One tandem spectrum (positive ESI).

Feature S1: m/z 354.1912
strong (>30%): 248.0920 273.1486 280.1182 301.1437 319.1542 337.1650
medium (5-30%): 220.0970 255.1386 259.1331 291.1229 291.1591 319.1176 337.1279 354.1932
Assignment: Assigned ions: 337.1650 C18H25O6+, 319.1542 C18H23O5+, 301.1437 C18H21O4+, 291.1591 C17H23O4+, 280.1182 C14H18NO5+, 273.1486 C17H21O3+. Ion formula C18H28NO6+; adduct and structure open. RT 338 s.

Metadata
Source given for the study: Ocean Environmental Samples
MS platform: Q Exactive
Method: Q Exactive LC-MS
Data set: 220420 PlumesBlooms EnvMetabOrbi
